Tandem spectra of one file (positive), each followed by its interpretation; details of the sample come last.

{"title": "S1", "parent_mz": 677.5576, "z": "1+", "mz": [184.0728, 616.1807, 617.1786, 677.5560], "i": [0.422, 0.029, 0.244, 1.000], "label": ["C5H15NO4P+", "", "", "precursor"]}
ID: sphingomyelin; SM 32:0;O2; C37H77N2O6P; [M+H]+. Sum composition; the individual chains are not resolved. RT 330 s.

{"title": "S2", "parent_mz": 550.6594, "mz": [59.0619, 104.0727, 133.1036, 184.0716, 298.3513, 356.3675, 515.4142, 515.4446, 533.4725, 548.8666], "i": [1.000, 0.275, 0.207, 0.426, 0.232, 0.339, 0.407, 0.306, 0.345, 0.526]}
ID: Unknown. RT 333 s.

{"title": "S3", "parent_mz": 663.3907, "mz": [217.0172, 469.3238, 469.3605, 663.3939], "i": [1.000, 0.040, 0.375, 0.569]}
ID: No confident match or formula. RT 335 s.

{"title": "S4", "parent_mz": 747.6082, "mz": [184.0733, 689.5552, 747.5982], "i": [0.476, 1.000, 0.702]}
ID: Unknown. RT 335 s.

{"title": "S5", "parent_mz": 715.5684, "z": "1+", "mz": [124.9986, 184.0746, 535.4708, 600.4979, 616.1727, 697.5457, 715.5742], "i": [0.026, 0.470, 0.017, 0.015, 0.080, 0.051, 1.000], "label": ["C4HN2O3+", "C5H15NO4P+", "", "", "", "C40H76NO6P+•", "precursor"]}
ID: SM 35:2;O2, C40H79N2O6P, [M+H]+; sphingomyelin by its class-specific fragments. RT 337 s.

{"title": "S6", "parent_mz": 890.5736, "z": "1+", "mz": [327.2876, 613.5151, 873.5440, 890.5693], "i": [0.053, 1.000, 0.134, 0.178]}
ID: Fragments are those of a phosphatidylinositol. Mass fits PI 37:4, C46H81O13P, as [M+NH4]+. Only the total of carbons and double bonds is known. RT 342 s.

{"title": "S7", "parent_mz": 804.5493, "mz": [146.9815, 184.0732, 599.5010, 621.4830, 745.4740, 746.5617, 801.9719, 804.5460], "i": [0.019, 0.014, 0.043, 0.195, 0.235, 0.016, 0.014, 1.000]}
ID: Unknown. RT 364 s.

{"title": "S8", "parent_mz": 808.6207, "z": "1+", "mz": [86.0980, 125.0002, 184.0735, 185.0762, 186.0776, 805.9819], "i": [0.030, 0.073, 1.000, 0.446, 0.212, 0.172], "label": ["", "C2H6O4P+", "C5H15NO4P+", "", "", ""]}
ID: Precursor ion composition C47H87NO7P+; no structure assigned. RT 371 s.

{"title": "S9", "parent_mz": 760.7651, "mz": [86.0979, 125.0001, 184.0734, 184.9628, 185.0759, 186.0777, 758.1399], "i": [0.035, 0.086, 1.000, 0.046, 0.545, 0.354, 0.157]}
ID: Not annotated. RT 378 s.

{"title": "S10", "parent_mz": 722.5089, "z": "1+", "mz": [184.0741, 266.2884, 279.2638, 359.2578, 364.2617, 482.2708, 581.4933, 704.5123, 720.1879, 722.5112], "i": [0.020, 0.017, 0.015, 0.255, 0.169, 0.027, 0.097, 0.020, 0.019, 1.000], "label": ["C5H15NO4P+", "", "", "C23H35O3+", "", "C25H41NO6P+", "C39H65O3+", "", "", "precursor"]}
ID: The ion is C41H73NO7P+. Likely class: Glycerophospholipids. RT 386 s.

{"title": "S11", "parent_mz": 740.5209, "z": "1+", "mz": [313.2733, 599.5013, 740.5188], "i": [0.102, 1.000, 0.646], "label": ["C19H37O3+", "C39H67O4+", "precursor"]}
ID: The ion is C41H75NO8P+. Likely class: Glycerophospholipids. RT 388 s.

{"title": "S12", "parent_mz": 724.5242, "z": "1+", "mz": [335.2603, 337.2745, 388.2629, 390.2772, 441.2446, 458.2669, 458.2925, 460.2907, 583.5121, 724.5247], "i": [0.118, 0.203, 0.092, 0.066, 0.012, 0.012, 0.012, 0.016, 0.334, 1.000], "label": ["C21H35O3+", "C21H37O3+", "", "C20H41NO4P+", "", "", "", "", "C39H67O3+", "precursor"]}
ID: Ion C41H75NO7P+, likely [M+H]+ of C41H74NO7P; structure open. Likely class: Glycerophospholipids. RT 390 s.

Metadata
Sample origin: Homo sapiens
Sample: clinical group: treatment-resistant depression; material: blood plasma; method: QTOF positive mode; time: baseline before first ECT; treatment: electroconvulsive therapy
Project: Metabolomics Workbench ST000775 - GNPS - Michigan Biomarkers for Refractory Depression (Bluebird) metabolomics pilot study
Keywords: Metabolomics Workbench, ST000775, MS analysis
